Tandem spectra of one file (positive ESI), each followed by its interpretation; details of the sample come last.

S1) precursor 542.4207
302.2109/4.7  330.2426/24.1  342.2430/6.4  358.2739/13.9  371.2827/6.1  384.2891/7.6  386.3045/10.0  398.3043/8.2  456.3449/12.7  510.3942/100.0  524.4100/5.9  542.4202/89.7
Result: The ion is C34H56NO4+. Estimated probability 0.94. Retention 7.4 min.
Fragment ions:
542.4202 C34H56NO4+ precursor
524.4100 C34H54NO3+ (loss of H2O)
510.3942 C33H52NO3+ (loss of CH4O)
398.3043 C26H40NO2+ (loss of C8H16O2)
386.3045 C25H40NO2+ (loss of C9H16O2)
384.2891 C25H38NO2+ (loss of C9H18O2)
358.2739 C23H36NO2+ (loss of C11H20O2)
342.2430 C22H32NO2+
330.2426 C21H32NO2+
302.2109 C19H28NO2+

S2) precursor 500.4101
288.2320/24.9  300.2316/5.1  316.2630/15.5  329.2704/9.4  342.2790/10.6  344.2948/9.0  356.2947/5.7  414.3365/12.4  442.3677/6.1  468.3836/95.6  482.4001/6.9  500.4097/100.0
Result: The ion is C32H54NO3+. Estimated probability 0.98. Retention 7.4 min.
Fragment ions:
500.4097 C32H54NO3+ precursor
482.4001 C32H52NO2+ (loss of H2O)
468.3836 C31H50NO2+ (loss of CH4O)
442.3677 C29H48NO2+ (loss of C3H6O)
414.3365 C27H44NO2+ (loss of C5H10O)
356.2947 C24H38NO+ (loss of C8H16O2)
344.2948 C23H38NO+ (loss of C9H16O2)
342.2790 C23H36NO+ (loss of C9H18O2)
316.2630 C21H34NO+ (loss of C11H20O2)
300.2316 C20H30NO+
288.2320 C19H30NO+

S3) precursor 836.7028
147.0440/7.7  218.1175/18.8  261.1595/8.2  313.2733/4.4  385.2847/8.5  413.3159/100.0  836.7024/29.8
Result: Unknown. Retention 7.4 min.

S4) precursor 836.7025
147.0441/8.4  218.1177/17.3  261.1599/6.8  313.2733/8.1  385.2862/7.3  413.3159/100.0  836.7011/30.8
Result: Unknown. Retention 7.4 min.

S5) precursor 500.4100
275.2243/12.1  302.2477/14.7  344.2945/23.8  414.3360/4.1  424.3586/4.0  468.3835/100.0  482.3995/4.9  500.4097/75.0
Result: The ion is C32H54NO3+. Estimated probability 0.98. Retention 7.4 min.
Fragment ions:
500.4097 C32H54NO3+ precursor
482.3995 C32H52NO2+ (loss of H2O)
468.3835 C31H50NO2+ (loss of CH4O)
424.3586 C29H46NO+ (loss of C3H8O2)
414.3360 C27H44NO2+ (loss of C5H10O)
344.2945 C23H38NO+ (loss of C9H16O2)
302.2477 C20H32NO+ (loss of C12H22O2)
275.2243 C18H29NO+•

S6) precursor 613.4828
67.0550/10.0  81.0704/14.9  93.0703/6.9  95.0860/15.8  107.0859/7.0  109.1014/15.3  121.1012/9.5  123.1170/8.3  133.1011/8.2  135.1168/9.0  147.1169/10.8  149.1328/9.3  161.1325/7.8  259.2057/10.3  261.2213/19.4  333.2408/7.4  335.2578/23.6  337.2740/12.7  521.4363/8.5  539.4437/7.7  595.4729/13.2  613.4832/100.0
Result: The ion is C39H65O5+. Likely class: Glycerolipids. Estimated probability 1.00. Retention 7.4 min.
Fragment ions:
613.4832 C39H65O5+ precursor
595.4729 C39H63O4+ (loss of H2O)
521.4363 C36H57O2+ (loss of C3H8O3)
337.2740 C21H37O3+
335.2578 C21H35O3+
261.2213 C18H29O+
259.2057 C18H27O+
161.1325 C12H17+
149.1328 C11H17+
147.1169 C11H15+
135.1168 C10H15+
133.1011 C10H13+
123.1170 C9H15+
121.1012 C9H13+
109.1014 C8H13+
107.0859 C8H11+
95.0860 C7H11+
93.0703 C7H9+
81.0704 C6H9+
67.0550 C5H7+

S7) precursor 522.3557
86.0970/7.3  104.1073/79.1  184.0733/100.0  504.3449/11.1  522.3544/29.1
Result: Lipid: LPC 18:1 (C26H52NO7P, [M+H]+). Retention 7.4 min.
Fragment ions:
522.3544 C26H53NO7P+ precursor
504.3449 C26H51NO6P+ (loss of H2O)
184.0733 C5H15NO4P+
104.1073 C5H14NO+
86.0970 C5H12N+

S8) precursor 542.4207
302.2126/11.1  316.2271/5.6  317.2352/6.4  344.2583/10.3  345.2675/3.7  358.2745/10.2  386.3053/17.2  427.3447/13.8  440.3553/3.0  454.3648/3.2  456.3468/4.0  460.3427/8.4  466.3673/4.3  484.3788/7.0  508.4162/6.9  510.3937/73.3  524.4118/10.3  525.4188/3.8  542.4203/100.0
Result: The ion is C34H56NO4+. Estimated probability 0.94. Retention 7.5 min.
Fragment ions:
542.4203 C34H56NO4+ precursor
524.4118 C34H54NO3+ (loss of H2O)
510.3937 C33H52NO3+ (loss of CH4O)
484.3788 C31H50NO3+ (loss of C3H6O)
466.3673 C31H48NO2+ (loss of C3H8O2)
460.3427 C28H46NO4+ (loss of C6H10)
456.3468 C29H46NO3+ (loss of C5H10O)
427.3447 C28H45NO2+•
386.3053 C25H40NO2+ (loss of C9H16O2)
358.2745 C23H36NO2+ (loss of C11H20O2)
344.2583 C22H34NO2+ (loss of C12H22O2)
316.2271 C20H30NO2+
302.2126 C19H28NO2+

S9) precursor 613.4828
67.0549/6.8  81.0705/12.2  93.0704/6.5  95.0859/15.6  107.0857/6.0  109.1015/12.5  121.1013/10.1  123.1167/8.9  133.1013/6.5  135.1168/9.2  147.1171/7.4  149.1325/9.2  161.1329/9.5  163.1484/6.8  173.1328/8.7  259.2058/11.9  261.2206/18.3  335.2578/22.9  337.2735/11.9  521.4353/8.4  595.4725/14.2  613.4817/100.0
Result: Likely formula C39H64O5 ([M+H]+, ion C39H65O5+). Likely class: Glycerolipids. Estimated probability 0.98. Retention 7.5 min.
Fragment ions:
613.4817 C39H65O5+ precursor
595.4725 C39H63O4+ (loss of H2O)
521.4353 C36H57O2+ (loss of C3H8O3)
337.2735 C21H37O3+
335.2578 C21H35O3+
261.2206 C18H29O+
259.2058 C18H27O+
173.1328 C13H17+
163.1484 C12H19+
161.1329 C12H17+
149.1325 C11H17+
147.1171 C11H15+
135.1168 C10H15+
133.1013 C10H13+
123.1167 C9H15+
121.1013 C9H13+
109.1015 C8H13+
107.0857 C8H11+
95.0859 C7H11+
93.0704 C7H9+
81.0705 C6H9+
67.0549 C5H7+

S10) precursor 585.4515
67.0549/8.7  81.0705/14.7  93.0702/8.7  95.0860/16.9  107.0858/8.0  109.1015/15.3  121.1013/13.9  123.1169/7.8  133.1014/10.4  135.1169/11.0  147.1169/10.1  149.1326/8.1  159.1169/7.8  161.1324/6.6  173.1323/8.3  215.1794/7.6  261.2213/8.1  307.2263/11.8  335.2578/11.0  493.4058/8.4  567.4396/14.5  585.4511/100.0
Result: The ion is C37H61O5+. Estimated probability 0.96. Retention 7.5 min.
Fragment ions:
585.4511 C37H61O5+ precursor
567.4396 C37H59O4+ (loss of H2O)
493.4058 C34H53O2+ (loss of C3H8O3)
335.2578 C21H35O3+
307.2263 C19H31O3+
261.2213 C18H29O+
215.1794 C16H23+
173.1323 C13H17+
161.1324 C12H17+
159.1169 C12H15+
149.1326 C11H17+
147.1169 C11H15+
135.1169 C10H15+
133.1014 C10H13+
123.1169 C9H15+
121.1013 C9H13+
109.1015 C8H13+
107.0858 C8H11+
95.0860 C7H11+
93.0702 C7H9+
81.0705 C6H9+
67.0549 C5H7+

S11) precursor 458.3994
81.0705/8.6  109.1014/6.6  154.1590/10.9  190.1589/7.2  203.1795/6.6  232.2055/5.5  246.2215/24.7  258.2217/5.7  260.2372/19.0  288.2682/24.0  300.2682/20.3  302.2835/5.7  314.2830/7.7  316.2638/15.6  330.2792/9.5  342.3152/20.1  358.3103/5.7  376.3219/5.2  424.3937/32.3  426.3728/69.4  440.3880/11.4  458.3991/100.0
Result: Likely formula C30H51NO2 ([M+H]+, ion C30H52NO2+). Estimated probability 0.84. Retention 7.5 min.
Fragment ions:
458.3991 C30H52NO2+ precursor
440.3880 C30H50NO+ (loss of H2O)
426.3728 C29H48NO+ (loss of CH4O)
376.3219 C24H42NO2+ (loss of C6H10)
358.3103 C24H40NO+ (loss of C6H12O)
342.3152 C24H40N+ (loss of C6H12O2)
330.2792 C22H36NO+ (loss of C8H16O)
316.2638 C21H34NO+ (loss of C9H18O)
302.2835 C21H36N+ (loss of C9H16O2)
300.2682 C21H34N+ (loss of C9H18O2)
288.2682 C20H34N+ (loss of C10H18O2)
260.2372 C18H30N+ (loss of C12H22O2)
258.2217 C18H28N+
246.2215 C17H28N+
232.2055 C16H26N+
203.1795 C15H23+
190.1589 C13H20N+
154.1590 C10H20N+
109.1014 C8H13+
81.0705 C6H9+

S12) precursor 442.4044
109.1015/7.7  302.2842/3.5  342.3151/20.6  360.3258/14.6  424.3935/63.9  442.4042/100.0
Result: The ion is C30H52NO+. Estimated probability 1.00. Retention 7.5 min.
Fragment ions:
442.4042 C30H52NO+ precursor
424.3935 C30H50N+ (loss of H2O)
360.3258 C24H42NO+ (loss of C6H10)
342.3151 C24H40N+ (loss of C6H12O)
302.2842 C21H36N+ (loss of C9H16O)
109.1015 C8H13+

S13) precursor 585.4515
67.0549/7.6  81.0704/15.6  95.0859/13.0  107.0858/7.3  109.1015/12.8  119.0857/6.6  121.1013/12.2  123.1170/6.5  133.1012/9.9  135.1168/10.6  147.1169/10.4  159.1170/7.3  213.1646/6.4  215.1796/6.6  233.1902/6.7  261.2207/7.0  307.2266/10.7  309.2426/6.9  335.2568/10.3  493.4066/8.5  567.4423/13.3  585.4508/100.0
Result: The ion is C37H61O5+. Estimated probability 0.96. Retention 7.5 min.
Fragment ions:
585.4508 C37H61O5+ precursor
567.4423 C37H59O4+ (loss of H2O)
309.2426 C19H33O3+
307.2266 C19H31O3+
261.2207 C18H29O+
233.1902 C16H25O+
215.1796 C16H23+
213.1646 C16H21+
159.1170 C12H15+
147.1169 C11H15+
135.1168 C10H15+
133.1012 C10H13+
123.1170 C9H15+
121.1013 C9H13+
119.0857 C9H11+
109.1015 C8H13+
107.0858 C8H11+
95.0859 C7H11+
81.0704 C6H9+
67.0549 C5H7+

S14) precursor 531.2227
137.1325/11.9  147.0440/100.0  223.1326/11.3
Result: The ion is C28H35O10+. Estimated probability 0.98. Retention 7.5 min.
Fragment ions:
223.1326 C13H19O3+
147.0440 C9H7O2+
137.1325 C10H17+

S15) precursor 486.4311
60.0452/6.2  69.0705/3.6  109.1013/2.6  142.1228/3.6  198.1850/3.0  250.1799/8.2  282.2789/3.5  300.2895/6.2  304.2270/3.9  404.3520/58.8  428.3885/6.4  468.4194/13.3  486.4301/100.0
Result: Likely formula C32H55NO2 ([M+H]+, ion C32H56NO2+). Estimated probability 0.72. Retention 7.6 min.
Fragment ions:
486.4301 C32H56NO2+ precursor
468.4194 C32H54NO+ (loss of H2O)
428.3885 C29H50NO+ (loss of C3H6O)
404.3520 C26H46NO2+ (loss of C6H10)
304.2270 C19H30NO2+ (loss of C13H26)
300.2895 C18H38NO2+ (loss of C14H18)
282.2789 C18H36NO+
250.1799 C15H24NO2+
198.1850 C12H24NO+
142.1228 C8H16NO+
109.1013 C8H13+
69.0705 C5H9+
60.0452 C2H6NO+

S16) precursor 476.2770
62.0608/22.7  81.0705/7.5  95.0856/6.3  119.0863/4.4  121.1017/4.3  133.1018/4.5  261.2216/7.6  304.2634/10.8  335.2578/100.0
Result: LPE 18:3, C23H42NO7P, [M+H]+; lysophosphatidylethanolamine by its class-specific fragments. Double-bond position and branching are not determined. Retention 7.6 min.
Fragment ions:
335.2578 C21H35O3+ (loss of C2H8NO4P)
304.2634 C20H34NO+ (loss of C3H9O6P)
261.2216 C18H29O+
133.1018 C10H13+
121.1017 C9H13+
119.0863 C9H11+
95.0856 C7H11+
81.0705 C6H9+
62.0608 C2H8NO+

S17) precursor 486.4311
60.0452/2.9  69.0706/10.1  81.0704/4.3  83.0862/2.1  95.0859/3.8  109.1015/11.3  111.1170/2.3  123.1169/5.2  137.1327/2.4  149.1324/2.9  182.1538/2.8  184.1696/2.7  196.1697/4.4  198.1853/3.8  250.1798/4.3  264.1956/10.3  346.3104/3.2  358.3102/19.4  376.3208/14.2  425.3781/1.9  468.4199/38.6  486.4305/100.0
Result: The ion is C32H56NO2+. Estimated probability 0.99. Retention 7.7 min.
Fragment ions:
486.4305 C32H56NO2+ precursor
468.4199 C32H54NO+ (loss of H2O)
425.3781 C30H49O+ (loss of C2H7NO)
376.3208 C24H42NO2+ (loss of C8H14)
358.3102 C24H40NO+ (loss of C8H16O)
346.3104 C23H40NO+ (loss of C9H16O)
264.1956 C16H26NO2+
250.1798 C15H24NO2+
198.1853 C12H24NO+
196.1697 C12H22NO+
184.1696 C11H22NO+
182.1538 C11H20NO+
149.1324 C11H17+
137.1327 C10H17+
123.1169 C9H15+
111.1170 C8H15+
109.1015 C8H13+
95.0859 C7H11+
83.0862 C6H11+
81.0704 C6H9+
69.0706 C5H9+
60.0452 C2H6NO+

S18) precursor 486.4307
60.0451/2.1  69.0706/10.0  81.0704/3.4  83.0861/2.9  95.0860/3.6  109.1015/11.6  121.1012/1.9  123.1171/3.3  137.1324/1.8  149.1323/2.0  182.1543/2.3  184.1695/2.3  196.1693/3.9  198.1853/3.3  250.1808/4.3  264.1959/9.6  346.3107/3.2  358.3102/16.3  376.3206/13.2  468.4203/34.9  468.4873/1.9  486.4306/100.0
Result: The ion is C32H56NO2+. Estimated probability 0.99. Retention 7.7 min.
Fragment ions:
486.4306 C32H56NO2+ precursor
468.4203 C32H54NO+ (loss of H2O)
376.3206 C24H42NO2+ (loss of C8H14)
358.3102 C24H40NO+ (loss of C8H16O)
346.3107 C23H40NO+ (loss of C9H16O)
264.1959 C16H26NO2+
250.1808 C15H24NO2+
198.1853 C12H24NO+
196.1693 C12H22NO+
184.1695 C11H22NO+
182.1543 C11H20NO+
149.1323 C11H17+
137.1324 C10H17+
123.1171 C9H15+
121.1012 C9H13+
109.1015 C8H13+
95.0860 C7H11+
83.0861 C6H11+
81.0704 C6H9+
69.0706 C5H9+
60.0451 C2H6NO+

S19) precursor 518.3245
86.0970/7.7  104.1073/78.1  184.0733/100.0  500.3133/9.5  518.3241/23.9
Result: Lipid: LPC 18:3 (C26H48NO7P, [M+H]+). The chain is known only by its carbons and double bonds. Retention 7.7 min.
Fragment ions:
518.3241 C26H49NO7P+ precursor
500.3133 C26H47NO6P+ (loss of H2O)
184.0733 C5H15NO4P+
104.1073 C5H14NO+
86.0970 C5H12N+

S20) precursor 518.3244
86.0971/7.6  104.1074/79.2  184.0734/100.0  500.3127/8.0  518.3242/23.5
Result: lysophosphatidylcholine; LPC 18:3; C26H48NO7P; [M+H]+. Retention 7.7 min.
Fragment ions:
518.3242 C26H49NO7P+ precursor
500.3127 C26H47NO6P+ (loss of H2O)
184.0734 C5H15NO4P+
104.1074 C5H14NO+
86.0971 C5H12N+

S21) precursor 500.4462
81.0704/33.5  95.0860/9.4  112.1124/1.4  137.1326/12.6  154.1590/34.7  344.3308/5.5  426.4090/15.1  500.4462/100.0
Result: The ion is C33H58NO2+. Estimated probability 0.98. Retention 7.7 min.
Fragment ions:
500.4462 C33H58NO2+ precursor
426.4090 C30H52N+ (loss of C3H6O2)
344.3308 C24H42N+ (loss of C9H16O2)
154.1590 C10H20N+
137.1326 C10H17+
112.1124 C7H14N+
95.0860 C7H11+
81.0704 C6H9+

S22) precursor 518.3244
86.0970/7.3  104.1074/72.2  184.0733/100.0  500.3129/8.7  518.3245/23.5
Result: Level 3: LPC 18:3 | C26H48NO7P | [M+H]+. The chain is known only by its carbons and double bonds. Retention 7.7 min.
Fragment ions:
518.3245 C26H49NO7P+ precursor
500.3129 C26H47NO6P+ (loss of H2O)
184.0733 C5H15NO4P+
104.1074 C5H14NO+
86.0970 C5H12N+

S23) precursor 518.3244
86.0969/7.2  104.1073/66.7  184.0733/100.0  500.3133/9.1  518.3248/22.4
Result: Fragments are those of a lysophosphatidylcholine. Mass fits LPC 18:3, C26H48NO7P, as [M+H]+. Retention 7.7 min.
Fragment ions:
518.3248 C26H49NO7P+ precursor
500.3133 C26H47NO6P+ (loss of H2O)
184.0733 C5H15NO4P+
104.1073 C5H14NO+
86.0969 C5H12N+

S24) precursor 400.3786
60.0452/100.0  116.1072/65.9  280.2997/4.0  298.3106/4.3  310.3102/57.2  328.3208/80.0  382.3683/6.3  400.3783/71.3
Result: Not annotated. Retention 7.8 min.

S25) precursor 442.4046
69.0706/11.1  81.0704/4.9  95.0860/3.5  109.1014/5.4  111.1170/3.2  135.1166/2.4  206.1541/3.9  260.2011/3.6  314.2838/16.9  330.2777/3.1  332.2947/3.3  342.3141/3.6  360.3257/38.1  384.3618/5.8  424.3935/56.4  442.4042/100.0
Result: The ion is C30H52NO+. Estimated probability 1.00. Retention 7.8 min.
Fragment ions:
442.4042 C30H52NO+ precursor
424.3935 C30H50N+ (loss of H2O)
384.3618 C27H46N+ (loss of C3H6O)
360.3257 C24H42NO+ (loss of C6H10)
332.2947 C22H38NO+ (loss of C8H14)
314.2838 C22H36N+ (loss of C8H16O)
260.2011 C17H26NO+ (loss of C13H26)
206.1541 C13H20NO+
135.1166 C10H15+
111.1170 C8H15+
109.1014 C8H13+
95.0860 C7H11+
81.0704 C6H9+
69.0706 C5H9+

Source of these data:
Species: Citrus hystrix
Instrument: Orbitrap Fusion
Material: leaf
Setting: botanical garden, adult live plants
Title: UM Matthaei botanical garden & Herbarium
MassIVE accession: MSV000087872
